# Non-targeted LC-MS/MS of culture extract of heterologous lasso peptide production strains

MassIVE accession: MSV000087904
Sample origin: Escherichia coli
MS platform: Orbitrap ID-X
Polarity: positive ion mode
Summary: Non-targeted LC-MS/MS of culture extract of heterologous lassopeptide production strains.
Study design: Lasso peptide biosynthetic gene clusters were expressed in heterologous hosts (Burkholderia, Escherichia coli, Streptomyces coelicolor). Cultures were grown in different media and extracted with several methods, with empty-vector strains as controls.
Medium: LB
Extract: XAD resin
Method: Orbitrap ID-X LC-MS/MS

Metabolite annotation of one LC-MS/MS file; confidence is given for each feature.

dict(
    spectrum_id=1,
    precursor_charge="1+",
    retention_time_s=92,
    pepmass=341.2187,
    data=[(70.065, 999, "C4H8N+ pyrrolinium (proline/pyrrolidine immonium)"), (84.081, 252, "C5H10N+"), (98.060, 135, "C5H8NO+ (*C(=O)C1CCCN1)"), (110.071, 139, "C5H8N3+"), (111.075, 52), (126.055, 65, "C6H8NO2+"), (129.102, 216, "C6H13N2O+"), (130.086, 150, "C6H12NO2+ (*C(CCCCN)C(=O)O)"), (147.113, 243, "C6H15N2O2+ (*NC(CCCCN)C(=O)O)"), (226.156, 126, "C11H20N3O2+"), (228.117, 40), (244.166, 481, "C11H22N3O3+ (*N1CCCC1C(=O)NC(CCCCN)C(=O)O)"), (341.219, 119, "C16H29N4O4+ precursor")]
)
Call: [M+H]+, C16H28N4O4, NCCCCC(NC(=O)C1CCCN1C(=O)C1CCCN1)C(=O)O, prolylprolyllysine [level 2] No standard was run, so an isomer is possible. Class: Polypeptides.

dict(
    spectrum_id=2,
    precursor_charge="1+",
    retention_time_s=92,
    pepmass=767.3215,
    data=[(102.055, 60, "C4H8NO2+"), (120.081, 999, "C8H10N+"), (130.050, 174, "C5H8NO3+"), (147.076, 343, "C5H11N2O3+"), (165.102, 417, "C9H13N2O+"), (186.091, 68, "C12H12NO+"), (189.087, 149, "C7H13N2O4+"), (199.071, 63, "C8H11N2O4+"), (217.082, 239, "C8H13N2O5+"), (223.071, 69, "C10H11N2O4+"), (240.098, 105, "C10H14N3O4+"), (241.082, 250, "C10H13N2O5+"), (242.081, 90, "C14H12NO3+"), (258.108, 428, "C10H16N3O5+"), (259.107, 198, "C14H15N2O3+"), (276.133, 520), (328.119, 107), (345.153, 126), (346.126, 225), (363.165, 152), (387.154, 72), (456.178, 77), (457.165, 79), (474.191, 214), (492.197, 400), (603.237, 77), (621.248, 160, "C22H37N8O13+"), (767.317, 157, "C32H47N8O14+ precursor")]
)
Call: Likely formula C32H46N8O14 ([M+H]+, ion C32H47N8O14+). Likely class: Polypeptides.
Chance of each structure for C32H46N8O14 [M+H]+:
NC(=O)CCC(NC(=O)C(CCC(=O)O)NC(=O)C(CCC(=O)O)NC(=O)C(CO)NC(=O)C(CCC(N)=O)NC(=O)C(N)Cc1ccccc1)C(=O)O 0.48
something else 0.52

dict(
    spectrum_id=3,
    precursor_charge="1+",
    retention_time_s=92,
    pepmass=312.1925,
    data=[(70.065, 999, "C4H8N+ pyrrolinium (proline/pyrrolidine immonium)"), (72.081, 171, "C4H10N+ valine immonium"), (98.060, 52), (110.071, 33), (116.071, 156, "C5H10NO2+ (*N1CCCC1C(=O)O)"), (169.134, 122, "C9H17N2O+ (*C1CCCN1C(=O)C(N)C(C)C)"), (197.129, 52, "C10H17N2O2+ (*C(=O)C1CCCN1C(=O)C(N)C(C)C)"), (213.124, 345, "C10H17N2O3+ (*N1CCCC1C(=O)N1CCCC1C(=O)O)")]
)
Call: Putatively Val-pro-pro (C15H25N3O4, [M+H]+): NC(C(=O)N1CCCC1C(=O)N1CCCC1C(=O)O)C(C)C Regioisomers cannot be ruled out by MS2. Class: Polypeptides.

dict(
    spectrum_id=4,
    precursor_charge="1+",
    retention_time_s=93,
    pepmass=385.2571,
    data=[(70.065, 789, "C4H8N+"), (72.081, 59, "C4H10N+"), (84.081, 84, "C5H10N+"), (86.096, 131, "C5H12N+"), (98.060, 55, "C5H8NO+"), (110.071, 54, "C5H8N3+"), (112.087, 121, "C5H10N3+"), (115.087, 153, "C5H11N2O+"), (116.071, 130, "C5H10NO2+"), (126.128, 452, "C8H16N+"), (129.102, 68, "C6H13N2O+"), (130.097, 45, "C5H12N3O+"), (154.123, 42, "C9H16NO+"), (157.109, 114, "C6H13N4O+"), (158.092, 216, "C6H12N3O2+"), (175.119, 999, "C6H15N4O2+"), (183.149, 510, "C10H19N2O+"), (187.108, 35), (211.144, 168, "C11H19N2O2+"), (212.140, 160, "C10H18N3O2+"), (228.171, 58, "C11H22N3O2+"), (229.155, 139, "C11H21N2O3+"), (232.140, 39), (254.161, 39), (255.145, 186, "C11H19N4O3+"), (272.172, 60, "C11H22N5O3+"), (368.229, 88, "C17H30N5O4+"), (385.256, 482, "C17H33N6O4+ precursor")]
)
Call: Likely formula C17H32N6O4 ([M+H]+, ion C17H33N6O4+). Likely class: Polypeptides.
Chance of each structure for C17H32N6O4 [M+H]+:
leucylprolylarginine, CC(C)CC(N)C(=O)N1CCCC1C(=O)NC(CCCN=C(N)N)C(=O)O 0.18
Ile-Pro-Arg, CCC(C)C(N)C(=O)N1CCCC1C(=O)NC(CCCN=C(N)N)C(=O)O 0.12
something else 0.70

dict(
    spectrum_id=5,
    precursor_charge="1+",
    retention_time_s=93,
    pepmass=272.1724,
    data=[(58.065, 59, "C3H8N+"), (60.056, 52), (70.065, 999, "C4H8N+"), (72.081, 113, "C4H10N+"), (84.081, 111, "C5H10N+"), (86.096, 115, "C5H12N+"), (88.076, 39), (98.060, 34), (112.076, 73, "C6H10NO+"), (112.087, 31), (114.091, 127, "C6H12NO+"), (115.087, 54, "C5H11N2O+"), (116.071, 164, "C5H10NO2+"), (129.102, 51, "C6H13N2O+"), (157.134, 102, "C8H17N2O+"), (158.093, 41, "C6H12N3O2+"), (159.077, 66, "C6H11N2O3+"), (161.129, 32), (175.119, 128, "C6H15N4O2+")]
)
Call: Likely formula C11H21N5O3 ([M+H]+, ion C11H22N5O3+). Likely class: Carboxylic acids and derivatives.
Chance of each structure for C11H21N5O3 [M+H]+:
NC(N)=NCCCC(N)C(=O)N1CCCC1C(=O)O 0.40
Prolylarginine, N=C(N)NCCCC(NC(=O)C1CCCN1)C(=O)O 0.07
something else 0.53

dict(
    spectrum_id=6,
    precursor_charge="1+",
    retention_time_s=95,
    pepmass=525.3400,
    data=[(70.065, 249, "C4H8N+"), (84.081, 34), (86.096, 37), (98.060, 38), (126.055, 33), (129.102, 52, "C6H13N2O+"), (130.086, 34), (147.113, 80, "C6H15N2O2+"), (157.134, 70, "C8H17N2O+"), (226.155, 74, "C11H20N3O2+"), (244.166, 428, "C11H22N3O3+"), (323.208, 41, "C16H27N4O3+"), (341.219, 999, "C16H29N4O4+"), (525.339, 96, "C25H45N6O6+ precursor")]
)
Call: Likely formula C25H44N6O6 ([M+H]+, ion C25H45N6O6+). Likely class: Polypeptides.
Chance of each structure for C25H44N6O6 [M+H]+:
CCC(C)C(NC(=O)C(C)N)C(=O)N1CCCC1C(=O)N1CCCC1C(=O)NC(CCCCN)C(=O)O (in silico) 0.15
CC(C)CC(NC(=O)C(C)N)C(=O)N1CCCC1C(=O)N1CCCC1C(=O)NC(CCCCN)C(=O)O (in silico) 0.09
something else 0.76

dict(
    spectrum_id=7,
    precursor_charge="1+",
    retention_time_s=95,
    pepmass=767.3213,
    data=[(102.055, 59, "C4H8NO2+"), (120.081, 999, "C8H10N+"), (130.050, 187, "C5H8NO3+"), (147.077, 330, "C5H11N2O3+"), (165.103, 420, "C9H13N2O+"), (186.092, 68, "C12H12NO+"), (189.087, 136, "C7H13N2O4+"), (199.072, 69, "C8H11N2O4+"), (217.082, 221), (223.072, 72), (240.098, 111), (241.082, 271), (242.082, 87, "C14H12NO3+"), (258.109, 438), (259.107, 187, "C14H15N2O3+"), (276.134, 551, "C14H18N3O3+"), (328.121, 100, "C7H18N7O8+"), (345.155, 145), (346.126, 222, "C14H16N7O4+"), (363.166, 130), (387.156, 75), (456.178, 68), (457.165, 81), (474.192, 216, "C16H32N3O13+"), (492.198, 373, "C23H30N3O9+"), (603.240, 60), (621.251, 163), (767.327, 167, "C32H47N8O14+ precursor")]
)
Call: Likely formula C32H46N8O14 ([M+H]+, ion C32H47N8O14+). Likely class: Polypeptides.
Chance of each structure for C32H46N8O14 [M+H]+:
NC(=O)CCC(NC(=O)C(CCC(=O)O)NC(=O)C(CCC(=O)O)NC(=O)C(CO)NC(=O)C(CCC(N)=O)NC(=O)C(N)Cc1ccccc1)C(=O)O 0.48
something else 0.52

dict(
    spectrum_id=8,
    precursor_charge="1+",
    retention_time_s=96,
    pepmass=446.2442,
    data=[(70.065, 392, "C4H8N+"), (84.081, 228, "C5H10N+"), (101.107, 37), (104.053, 42, "C4H10NS+"), (129.102, 308, "C6H13N2O+"), (130.069, 63, "C6H12NS+"), (130.086, 86, "C6H12NO2+"), (147.113, 225, "C6H15N2O2+"), (175.091, 96, "C7H15N2OS+"), (209.129, 32), (226.156, 217, "C11H20N3O2+"), (244.167, 999, "C11H22N3O3+"), (315.205, 48), (446.247, 142, "C19H36N5O5S+ precursor")]
)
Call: Likely formula C19H35N5O5S ([M+H]+, ion C19H36N5O5S+). Likely class: Polypeptides.
Chance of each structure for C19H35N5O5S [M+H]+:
CSCCC(N)C(=O)NC(C)C(=O)N1CCCC1C(=O)NC(CCCCN)C(=O)O (in silico) 0.23
something else 0.77

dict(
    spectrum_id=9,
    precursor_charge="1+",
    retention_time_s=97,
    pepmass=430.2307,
    data=[(70.065, 999, "C4H8N+"), (72.081, 118, "C4H10N+"), (84.044, 70, "C4H6NO+"), (84.081, 148, "C5H10N+"), (86.096, 198, "C5H12N+"), (110.071, 72, "C5H8N3+"), (115.087, 180, "C5H11N2O+"), (118.086, 37), (129.102, 260, "C6H13N2O+"), (198.124, 73, "C9H16N3O2+"), (203.103, 521, "C8H15N2O4+"), (226.119, 220, "C10H16N3O3+"), (315.167, 31)]
)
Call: Likely formula C18H31N5O7 ([M+H]+, ion C18H32N5O7+).

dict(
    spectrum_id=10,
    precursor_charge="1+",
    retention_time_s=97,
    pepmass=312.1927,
    data=[(70.065, 999, "C4H8N+ pyrrolinium (proline/pyrrolidine immonium)"), (72.081, 177, "C4H10N+ valine immonium"), (84.081, 78), (86.097, 55), (98.060, 49), (110.071, 100), (116.071, 144, "C5H10NO2+ (*N1CCCC1C(=O)O)"), (129.102, 35), (169.134, 112, "C9H17N2O+ (*C1CCCN1C(=O)C(N)C(C)C)"), (197.129, 46, "C10H17N2O2+ (*C(=O)C1CCCN1C(=O)C(N)C(C)C)"), (213.124, 298, "C10H17N2O3+ (*N1CCCC1C(=O)N1CCCC1C(=O)O)")]
)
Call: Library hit: Val-pro-pro; C15H25N3O4; [M+H]+; CC(C)C(N)C(=O)N1CCCC1C(=O)N1CCCC1C(=O)O.

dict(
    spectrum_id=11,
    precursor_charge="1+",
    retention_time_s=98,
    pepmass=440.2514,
    data=[(70.065, 343, "C4H8N+"), (130.050, 74, "C5H8NO3+"), (147.077, 243, "C5H11N2O3+"), (169.134, 105, "C9H17N2O+"), (227.103, 64, "C10H15N2O4+"), (244.129, 999, "C10H18N3O4+")]
)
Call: Likely formula C20H33N5O6 ([M+H]+, ion C20H34N5O6+). Likely class: Polypeptides.
Chance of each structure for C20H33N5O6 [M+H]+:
CC(C)C(NC(=O)C1CCCN1)C(=O)N1CCCC1C(=O)NC(CCC(N)=O)C(=O)O (in silico) 0.22
something else 0.78

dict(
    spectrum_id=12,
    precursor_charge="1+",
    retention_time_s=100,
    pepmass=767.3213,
    data=[(102.055, 74, "C4H8NO2+"), (120.081, 999, "C8H10N+"), (129.102, 62, "C6H13N2O+"), (130.050, 191, "C5H8NO3+"), (147.077, 343, "C5H11N2O3+"), (165.103, 415, "C9H13N2O+"), (189.087, 160, "C7H13N2O4+"), (198.088, 81, "C8H12N3O3+"), (217.083, 219), (223.071, 64, "C10H11N2O4+"), (240.099, 85), (241.083, 291), (242.082, 90, "C14H12NO3+"), (258.110, 440), (259.108, 199, "C14H15N2O3+"), (276.135, 540, "C14H18N3O3+"), (310.105, 79), (328.116, 66, "C14H14N7O3+"), (345.157, 118), (346.127, 247), (363.167, 149), (387.158, 59), (474.194, 211), (492.201, 462), (517.229, 82), (603.243, 86), (621.253, 136), (767.328, 127, "C32H47N8O14+ precursor")]
)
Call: Likely formula C32H46N8O14 ([M+H]+, ion C32H47N8O14+). Likely class: Polypeptides.
Chance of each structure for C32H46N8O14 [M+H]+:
NC(=O)CCC(NC(=O)C(CCC(=O)O)NC(=O)C(CCC(=O)O)NC(=O)C(CO)NC(=O)C(CCC(N)=O)NC(=O)C(N)Cc1ccccc1)C(=O)O 0.48
something else 0.52

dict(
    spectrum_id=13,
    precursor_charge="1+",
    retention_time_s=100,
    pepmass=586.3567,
    data=[(84.044, 132, "C4H6NO+"), (84.081, 255, "C5H10N+"), (86.096, 125, "C5H12N+"), (101.071, 92, "C4H9N2O+"), (127.087, 153, "C6H11N2O+"), (129.102, 999, "C6H13N2O+"), (143.118, 135, "C7H15N2O+"), (147.113, 103, "C6H15N2O2+"), (155.082, 162, "C7H11N2O2+"), (171.113, 102, "C8H15N2O2+"), (172.108, 90, "C7H14N3O2+"), (187.108, 133, "C8H15N2O3+"), (199.108, 133, "C9H15N2O3+"), (212.140, 107, "C10H18N3O2+"), (226.119, 78, "C10H16N3O3+"), (230.151, 502, "C10H20N3O3+"), (244.130, 203), (244.166, 81, "C11H22N3O3+"), (255.146, 180, "C11H19N4O3+"), (260.197, 117, "C12H26N3O3+"), (272.162, 78), (283.141, 994, "C12H19N4O4+"), (299.172, 102, "C13H23N4O4+"), (327.167, 439, "C14H23N4O5+"), (396.226, 148), (445.278, 84), (542.330, 455, "C24H44N7O7+"), (586.356, 669, "C26H48N7O8+ precursor")]
)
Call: Likely formula C26H47N7O8 ([M+H]+, ion C26H48N7O8+).

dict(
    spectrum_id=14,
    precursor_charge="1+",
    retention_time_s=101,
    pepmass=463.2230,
    data=[(70.065, 735, "C4H8N+"), (86.097, 955, "C5H12N+"), (125.071, 262, "C6H9N2O+"), (153.102, 420, "C8H13N2O+"), (167.082, 90, "C8H11N2O2+"), (181.098, 999, "C9H13N2O2+"), (183.150, 569, "C10H19N2O+"), (200.074, 125, "C9H14NO2S+"), (211.145, 248, "C11H19N2O2+"), (217.101, 262), (219.135, 230, "C9H19N2O4+"), (220.145, 284, "C12H18N3O+"), (229.119, 85, "C10H17N2O4+"), (245.096, 718), (266.151, 169, "C13H20N3O3+"), (266.187, 111, "C14H24N3O2+"), (276.171, 192, "C15H22N3O2+"), (280.166, 105, "C14H22N3O3+"), (294.182, 698, "C15H24N3O3+"), (308.161, 330, "C15H22N3O4+"), (316.187, 238, "C14H26N3O5+"), (326.172, 169, "C15H24N3O5+"), (336.156, 118, "C16H22N3O5+"), (354.166, 133, "C16H24N3O6+"), (358.180, 653, "C16H28N3O4S+"), (399.225, 370, "C18H31N4O6+"), (445.212, 90, "C19H33N4O6S+"), (463.222, 263, "C19H35N4O7S+ precursor")]
)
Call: Likely formula C19H34N4O7S ([M+H]+, ion C19H35N4O7S+). Likely class: Polypeptides.
Chance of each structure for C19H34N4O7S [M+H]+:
CCC(C)C(NC(=O)C1CCCN1C(=O)C(N)CCS(C)=O)C(=O)NC(CO)C(=O)O (in silico) 0.16
something else 0.84

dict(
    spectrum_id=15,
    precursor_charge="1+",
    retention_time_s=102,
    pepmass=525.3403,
    data=[(71.068, 57), (84.081, 48, "C5H10N+"), (86.096, 60, "C5H12N+"), (98.060, 60, "C5H8NO+"), (110.071, 87, "C5H8N3+"), (126.055, 48, "C6H8NO2+"), (129.102, 59, "C6H13N2O+"), (130.086, 48, "C6H12NO2+"), (147.113, 105, "C6H15N2O2+"), (157.133, 82, "C8H17N2O+"), (158.137, 37), (213.124, 33), (226.155, 70, "C11H20N3O2+"), (227.114, 65, "C9H15N4O3+"), (227.158, 50), (244.166, 414, "C11H22N3O3+"), (245.169, 300), (324.211, 40), (341.219, 598, "C16H29N4O4+"), (342.222, 999)]
)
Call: Likely formula C25H44N6O6 ([M+H]+, ion C25H45N6O6+). Likely class: Polypeptides.
Chance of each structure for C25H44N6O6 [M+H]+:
CCC(C)C(NC(=O)C(C)N)C(=O)N1CCCC1C(=O)N1CCCC1C(=O)NC(CCCCN)C(=O)O (in silico) 0.10
CC(C)CC(NC(=O)C(C)N)C(=O)N1CCCC1C(=O)N1CCCC1C(=O)NC(CCCCN)C(=O)O (in silico) 0.05
something else 0.85

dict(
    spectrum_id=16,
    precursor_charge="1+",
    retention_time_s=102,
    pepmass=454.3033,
    data=[(70.065, 999, "C4H8N+"), (72.081, 142, "C4H10N+"), (84.081, 219, "C5H10N+"), (86.096, 259, "C5H12N+"), (98.060, 52, "C5H8NO+"), (110.071, 33), (129.102, 343, "C6H13N2O+"), (130.086, 198, "C6H12NO2+"), (147.113, 460, "C6H15N2O2+"), (169.134, 378, "C9H17N2O+"), (183.150, 444, "C10H19N2O+"), (184.153, 42), (185.165, 91, "C10H21N2O+"), (197.129, 303, "C10H17N2O2+"), (211.144, 157, "C11H19N2O2+"), (212.148, 31), (226.156, 130, "C11H20N3O2+"), (229.155, 47, "C11H21N2O3+"), (242.187, 44, "C12H24N3O2+"), (244.166, 659, "C11H22N3O3+"), (260.197, 217, "C12H26N3O3+"), (310.213, 73, "C16H28N3O3+"), (343.225, 41), (357.250, 293, "C17H33N4O4+")]
)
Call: Likely formula C22H39N5O5 ([M+H]+, ion C22H40N5O5+). Likely class: Polypeptides.
Chance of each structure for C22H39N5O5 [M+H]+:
CCC(C)C(NC(=O)C1CCCN1)C(=O)N1CCCC1C(=O)NC(CCCCN)C(=O)O (in silico) 0.05
CC(C)CC(NC(=O)C1CCCN1)C(=O)N1CCCC1C(=O)NC(CCCCN)C(=O)O (in silico) 0.03
CCC(C)C(NC(=O)C1CCCN1C(=O)C1CCCN1)C(=O)NC(CCCCN)C(=O)O (in silico) 0.03
something else 0.89

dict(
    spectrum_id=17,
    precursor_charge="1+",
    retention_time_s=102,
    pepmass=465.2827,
    data=[(70.065, 339, "C4H8N+"), (72.081, 49, "C4H10N+"), (84.081, 55, "C5H10N+"), (86.096, 116, "C5H12N+"), (110.071, 259, "C5H8N3+"), (156.077, 999, "C6H10N3O2+"), (169.134, 151, "C9H17N2O+"), (181.097, 50, "C9H13N2O2+"), (183.149, 77, "C10H19N2O+"), (197.129, 111, "C10H17N2O2+"), (251.151, 31), (269.161, 114, "C12H21N4O3+"), (294.182, 30), (366.214, 118, "C17H28N5O4+"), (465.282, 85, "C22H37N6O5+ precursor")]
)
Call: Likely formula C22H36N6O5 ([M+H]+, ion C22H37N6O5+). Likely class: Polypeptides.

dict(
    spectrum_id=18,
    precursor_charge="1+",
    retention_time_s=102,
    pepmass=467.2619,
    data=[(70.065, 47, "C4H8N+"), (110.071, 999, "C5H8N3+"), (116.071, 46, "C5H10NO2+"), (156.077, 149, "C6H10N3O2+"), (187.144, 125, "C9H19N2O2+"), (223.156, 55, "C11H19N4O+"), (235.119, 335, "C11H15N4O2+"), (251.150, 73, "C12H19N4O2+"), (253.130, 204, "C11H17N4O3+"), (279.146, 37), (290.161, 65), (334.187, 65, "C16H24N5O3+"), (352.198, 265, "C16H26N5O4+"), (467.261, 62, "C21H35N6O6+ precursor")]
)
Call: Likely formula C21H34N6O6 ([M+H]+, ion C21H35N6O6+). Likely class: Polypeptides.
Chance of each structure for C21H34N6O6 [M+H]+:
CC(C)CC(N)C(=O)NC(C(=O)NC(Cc1cnc[nH]1)C(=O)N1CCCC1C(=O)O)C(C)O (in silico) 0.08
CCC(C)C(N)C(=O)NC(C(=O)NC(Cc1cnc[nH]1)C(=O)N1CCCC1C(=O)O)C(C)O (in silico) 0.04
something else 0.88

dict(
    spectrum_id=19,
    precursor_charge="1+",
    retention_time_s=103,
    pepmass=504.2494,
    data=[(70.065, 999, "C4H8N+"), (84.044, 266, "C4H6NO+"), (84.081, 261, "C5H10N+"), (86.096, 812, "C5H12N+"), (125.071, 175, "C6H9N2O+"), (129.102, 269, "C6H13N2O+"), (130.050, 408, "C5H8NO3+"), (147.076, 977, "C5H11N2O3+"), (153.102, 538, "C8H13N2O+"), (181.097, 777, "C9H13N2O2+"), (183.149, 446, "C10H19N2O+"), (193.134, 292, "C11H17N2O+"), (211.144, 185, "C11H19N2O2+"), (217.101, 234), (220.145, 230, "C12H18N3O+"), (221.129, 870, "C12H17N2O2+"), (244.129, 417, "C10H18N3O4+"), (245.096, 664), (249.123, 317, "C13H17N2O3+"), (260.161, 600, "C11H22N3O4+"), (266.150, 390, "C13H20N3O3+"), (276.171, 252, "C15H22N3O2+"), (294.181, 707, "C15H24N3O3+"), (350.171, 255, "C17H24N3O5+"), (357.213, 223, "C16H29N4O5+"), (358.179, 845, "C16H28N3O4S+"), (440.250, 572, "C20H34N5O6+"), (504.250, 354, "C21H38N5O7S+ precursor")]
)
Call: Likely formula C21H37N5O7S ([M+H]+, ion C21H38N5O7S+).

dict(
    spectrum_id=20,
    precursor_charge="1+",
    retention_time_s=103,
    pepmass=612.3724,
    data=[(84.081, 77, "C5H10N+"), (86.096, 230, "C5H12N+"), (98.060, 71, "C5H8NO+"), (126.055, 58, "C6H8NO2+"), (129.102, 234, "C6H13N2O+"), (130.086, 34), (147.113, 72, "C6H15N2O2+"), (157.109, 40), (157.133, 52, "C8H17N2O+"), (167.118, 38), (195.113, 50, "C10H15N2O2+"), (213.123, 33), (226.155, 298, "C11H20N3O2+"), (234.145, 48, "C9H20N3O4+"), (237.135, 41, "C11H17N4O2+"), (244.166, 398, "C11H22N3O3+"), (272.161, 32), (323.208, 186), (331.198, 139, "C14H27N4O5+"), (341.218, 999), (428.250, 695, "C19H34N5O6+"), (612.379, 210, "C28H50N7O8+ precursor")]
)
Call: Likely formula C28H49N7O8 ([M+H]+, ion C28H50N7O8+). Likely class: Polypeptides.

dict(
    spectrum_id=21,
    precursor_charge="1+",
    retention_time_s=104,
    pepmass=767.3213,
    data=[(102.055, 60, "C4H8NO2+"), (120.081, 999, "C8H10N+"), (130.050, 180, "C5H8NO3+"), (147.076, 323, "C5H11N2O3+"), (165.102, 422, "C9H13N2O+"), (186.092, 62, "C12H12NO+"), (189.087, 157, "C7H13N2O4+"), (199.072, 61, "C8H11N2O4+"), (217.082, 234), (223.072, 60), (240.098, 109), (241.082, 253), (242.082, 83, "C14H12NO3+"), (258.109, 425), (259.107, 182, "C14H15N2O3+"), (276.134, 537, "C14H18N3O3+"), (328.120, 98), (345.155, 132), (346.127, 239, "C14H16N7O4+"), (363.166, 143), (387.155, 72), (456.179, 74), (457.167, 71), (474.193, 210), (492.199, 410, "C23H30N3O9+"), (603.241, 76), (621.251, 178, "C27H37N6O11+"), (767.320, 214, "C32H47N8O14+ precursor")]
)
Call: Likely formula C32H46N8O14 ([M+H]+, ion C32H47N8O14+). Likely class: Polypeptides.
Chance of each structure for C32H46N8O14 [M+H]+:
NC(=O)CCC(NC(=O)C(CCC(=O)O)NC(=O)C(CCC(=O)O)NC(=O)C(CO)NC(=O)C(CCC(N)=O)NC(=O)C(N)Cc1ccccc1)C(=O)O 0.48
something else 0.52

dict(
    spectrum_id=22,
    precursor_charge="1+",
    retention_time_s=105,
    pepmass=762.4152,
    data=[(84.044, 137, "C4H6NO+"), (84.081, 84, "C5H10N+"), (101.071, 160, "C4H9N2O+"), (129.102, 658, "C6H13N2O+"), (136.076, 802, "C8H10NO+"), (147.044, 53, "C9H7O2+"), (181.097, 396, "C9H13N2O2+"), (215.139, 313, "C10H19N2O3+"), (222.124, 84, "C11H16N3O2+"), (226.156, 58, "C11H20N3O2+"), (239.116, 76), (239.151, 999, "C11H19N4O2+"), (240.135, 973, "C11H18N3O3+"), (257.125, 83), (257.161, 440, "C11H21N4O3+"), (275.103, 187), (292.130, 763), (309.157, 68), (343.235, 195), (351.167, 63), (367.210, 88, "C16H27N6O4+"), (368.194, 61), (403.163, 99), (420.189, 503, "C19H26N5O6+"), (471.294, 77), (531.257, 69), (548.284, 241), (762.414, 654, "C35H56N9O10+ precursor")]
)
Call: Likely formula C35H55N9O10 ([M+H]+, ion C35H56N9O10+). Likely class: Polypeptides.
Chance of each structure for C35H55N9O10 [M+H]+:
CC(C)C(NC(=O)C1CCCN1C(=O)C(CCCCN)NC(=O)C(CCC(N)=O)NC(=O)C(CCC(N)=O)NC(=O)C(N)Cc1ccc(O)cc1)C(=O)O (in silico) 0.21
something else 0.79
